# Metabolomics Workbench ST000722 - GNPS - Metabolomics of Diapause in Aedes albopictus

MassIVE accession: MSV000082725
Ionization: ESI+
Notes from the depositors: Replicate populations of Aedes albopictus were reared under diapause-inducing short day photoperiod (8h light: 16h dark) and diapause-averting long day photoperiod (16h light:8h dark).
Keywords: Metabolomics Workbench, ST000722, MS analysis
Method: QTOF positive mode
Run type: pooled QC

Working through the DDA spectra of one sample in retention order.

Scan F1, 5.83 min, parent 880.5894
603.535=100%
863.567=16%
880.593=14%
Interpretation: C45H87NO13P+; most likely C45H83O13P as [M+NH4]+. No structure assigned. Likely class: Glycerophospholipids. Confidence 1.00.

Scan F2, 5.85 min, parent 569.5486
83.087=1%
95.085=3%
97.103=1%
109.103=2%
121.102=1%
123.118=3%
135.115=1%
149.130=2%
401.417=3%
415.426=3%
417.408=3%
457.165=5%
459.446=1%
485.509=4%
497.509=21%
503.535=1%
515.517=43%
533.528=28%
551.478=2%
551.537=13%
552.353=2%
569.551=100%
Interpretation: Tentative composition C36H73O4+. Confidence 0.78.

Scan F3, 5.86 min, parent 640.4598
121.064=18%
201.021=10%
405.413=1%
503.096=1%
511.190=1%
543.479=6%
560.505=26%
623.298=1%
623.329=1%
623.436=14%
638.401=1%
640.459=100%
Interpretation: C36H66NO6S+; most likely C36H65NO6S as [M+H]+. No structure assigned. Confidence 0.96.
Chance of each structure for C36H65NO6S [M+H]+: O=C(CCCCCCCCCCCCCCCCCCCCCCCCCCCO)NCCc1ccc(OS(=O)(=O)O)cc1 (in silico), p=0.20; none of these, p=0.80

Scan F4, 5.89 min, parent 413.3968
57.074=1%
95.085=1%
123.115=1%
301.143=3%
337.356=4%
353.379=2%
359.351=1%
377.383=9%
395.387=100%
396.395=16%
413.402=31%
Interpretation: Tentative composition C26H53O3+. Confidence 0.62.

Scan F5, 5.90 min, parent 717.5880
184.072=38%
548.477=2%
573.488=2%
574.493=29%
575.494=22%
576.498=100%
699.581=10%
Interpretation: C40H82N2O6P+; most likely C40H81N2O6P as [M+H]+. No structure assigned. Likely class: Sphingolipids. Confidence 0.94.

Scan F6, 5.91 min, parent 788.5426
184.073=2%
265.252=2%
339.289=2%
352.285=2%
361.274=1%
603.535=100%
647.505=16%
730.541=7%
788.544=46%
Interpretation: [M+H]+ of PS 36:2, C42H78NO10P (rule-based lipid annotation).

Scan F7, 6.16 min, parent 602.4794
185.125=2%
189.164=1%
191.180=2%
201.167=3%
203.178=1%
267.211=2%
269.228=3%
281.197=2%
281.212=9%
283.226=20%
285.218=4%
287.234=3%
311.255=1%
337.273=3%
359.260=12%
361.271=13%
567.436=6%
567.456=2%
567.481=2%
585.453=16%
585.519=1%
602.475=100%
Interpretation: DG 34:6, C37H60O5, [M+NH4]+; diacylglycerol by its class-specific fragments.

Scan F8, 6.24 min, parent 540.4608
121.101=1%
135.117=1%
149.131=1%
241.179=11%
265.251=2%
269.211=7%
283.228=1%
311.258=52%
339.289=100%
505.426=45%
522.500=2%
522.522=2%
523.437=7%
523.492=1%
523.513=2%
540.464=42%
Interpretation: diacylglycerol; DG 29:2; C32H58O5; [M+NH4]+.

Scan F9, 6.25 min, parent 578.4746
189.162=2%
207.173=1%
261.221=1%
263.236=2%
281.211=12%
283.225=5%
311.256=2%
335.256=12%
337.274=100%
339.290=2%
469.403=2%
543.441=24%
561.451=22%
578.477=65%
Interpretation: Composition C33H65NNaO5+; not identified further. This ion alone may not settle the call. Confidence 0.92.

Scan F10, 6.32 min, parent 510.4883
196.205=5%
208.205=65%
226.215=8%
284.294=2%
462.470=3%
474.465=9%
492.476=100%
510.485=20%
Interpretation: C32H64NO3+; most likely C32H63NO3 as [M+H]+. No structure assigned. Likely class: Sphingolipids. Confidence 0.95.

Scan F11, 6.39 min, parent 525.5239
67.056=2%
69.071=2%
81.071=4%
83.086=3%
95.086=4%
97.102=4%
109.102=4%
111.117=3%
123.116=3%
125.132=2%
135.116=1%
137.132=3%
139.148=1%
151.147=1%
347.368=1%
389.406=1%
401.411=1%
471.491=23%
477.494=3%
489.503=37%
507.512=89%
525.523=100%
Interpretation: C34H69O3+; most likely C34H68O3 as [M+H]+. No structure assigned. Confidence 0.72.

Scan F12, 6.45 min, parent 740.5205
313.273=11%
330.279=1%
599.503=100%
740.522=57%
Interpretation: Composition C41H75NO8P+; not identified further. Likely class: Glycerophospholipids. Confidence 1.00.

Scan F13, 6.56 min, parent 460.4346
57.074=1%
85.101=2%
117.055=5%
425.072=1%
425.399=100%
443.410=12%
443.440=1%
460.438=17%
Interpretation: C27H58NO4+; most likely C27H54O4 as [M+NH4]+. No structure assigned. Likely class: Glycerolipids. Confidence 0.77.

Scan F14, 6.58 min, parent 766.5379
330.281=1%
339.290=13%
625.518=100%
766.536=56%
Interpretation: Composition C43H77NO8P+; not identified further. Likely class: Glycerophospholipids. Confidence 1.00.

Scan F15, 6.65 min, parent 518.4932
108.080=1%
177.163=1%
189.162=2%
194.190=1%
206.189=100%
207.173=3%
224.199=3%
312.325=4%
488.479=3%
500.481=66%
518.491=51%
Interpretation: Composition C34H64NO2+; not identified further. Likely class: Fatty Acyls. Confidence 1.00.

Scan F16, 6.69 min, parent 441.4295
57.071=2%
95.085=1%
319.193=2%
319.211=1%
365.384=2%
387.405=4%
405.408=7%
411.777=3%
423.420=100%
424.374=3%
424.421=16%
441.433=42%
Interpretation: C28H57O3+; most likely C28H56O3 as [M+H]+. No structure assigned. Likely class: Fatty Acyls. Confidence 0.99.

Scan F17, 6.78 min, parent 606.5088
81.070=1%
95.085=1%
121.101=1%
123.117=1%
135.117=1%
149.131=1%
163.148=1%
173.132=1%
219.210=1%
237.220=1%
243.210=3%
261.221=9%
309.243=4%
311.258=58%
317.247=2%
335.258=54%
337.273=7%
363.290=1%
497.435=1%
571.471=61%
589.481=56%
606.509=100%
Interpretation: Head-group and chain ions give diacylglycerol: DG 16:1_18:3, C37H64O5, [M+NH4]+. Double-bond positions are not determined.

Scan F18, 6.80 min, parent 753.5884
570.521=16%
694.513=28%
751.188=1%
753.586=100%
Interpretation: C41H83N2NaO6P+; most likely C41H83N2O6P as [M+Na]+. No structure assigned. Likely class: Sphingolipids. Confidence 0.96.

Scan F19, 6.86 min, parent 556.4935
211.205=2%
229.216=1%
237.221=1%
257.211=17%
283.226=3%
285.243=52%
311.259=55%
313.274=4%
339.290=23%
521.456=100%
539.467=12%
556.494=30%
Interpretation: Lipid: DG 30:1 (C33H62O5, [M+NH4]+). Sum composition; the individual chains are not resolved.

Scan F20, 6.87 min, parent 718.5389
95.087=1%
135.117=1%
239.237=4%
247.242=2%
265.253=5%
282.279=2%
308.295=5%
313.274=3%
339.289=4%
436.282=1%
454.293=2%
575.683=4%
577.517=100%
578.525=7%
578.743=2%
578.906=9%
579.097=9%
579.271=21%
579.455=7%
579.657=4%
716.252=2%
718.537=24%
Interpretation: phosphatidylethanolamine; PE 34:1; C39H76NO8P; [M+H]+. Only the total of carbons and double bonds is known.

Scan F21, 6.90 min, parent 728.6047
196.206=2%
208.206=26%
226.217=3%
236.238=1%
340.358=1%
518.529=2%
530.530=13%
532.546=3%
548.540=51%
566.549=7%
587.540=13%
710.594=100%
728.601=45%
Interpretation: C42H82NO8+; most likely C42H81NO8 as [M+H]+. No structure assigned. Likely class: Sphingolipids. Confidence 0.96.

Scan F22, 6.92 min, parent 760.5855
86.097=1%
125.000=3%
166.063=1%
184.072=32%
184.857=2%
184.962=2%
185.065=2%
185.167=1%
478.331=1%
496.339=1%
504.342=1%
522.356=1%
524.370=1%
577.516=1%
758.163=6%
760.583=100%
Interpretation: [M+H]+ of PC 34:1, C42H82NO8P (rule-based lipid annotation). Sum composition; the individual chains are not resolved.

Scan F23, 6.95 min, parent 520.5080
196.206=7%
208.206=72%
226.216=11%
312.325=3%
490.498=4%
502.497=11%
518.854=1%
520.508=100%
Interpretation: Composition C34H66NO2+; not identified further. Likely class: Sphingolipids. Confidence 1.00.

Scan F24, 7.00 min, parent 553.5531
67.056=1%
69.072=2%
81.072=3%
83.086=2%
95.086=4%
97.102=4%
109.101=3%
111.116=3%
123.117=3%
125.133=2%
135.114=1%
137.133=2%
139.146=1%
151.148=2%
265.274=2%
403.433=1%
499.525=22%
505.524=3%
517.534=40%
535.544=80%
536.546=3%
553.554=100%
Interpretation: C36H73O3+; most likely C36H72O3 as [M+H]+. No structure assigned. Confidence 0.79.

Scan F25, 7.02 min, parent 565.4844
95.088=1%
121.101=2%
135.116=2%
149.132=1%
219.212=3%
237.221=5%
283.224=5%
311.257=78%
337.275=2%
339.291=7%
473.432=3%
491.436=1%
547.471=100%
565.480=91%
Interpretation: Composition C35H65O5+; not identified further. Likely class: Glycerolipids. Confidence 1.00.
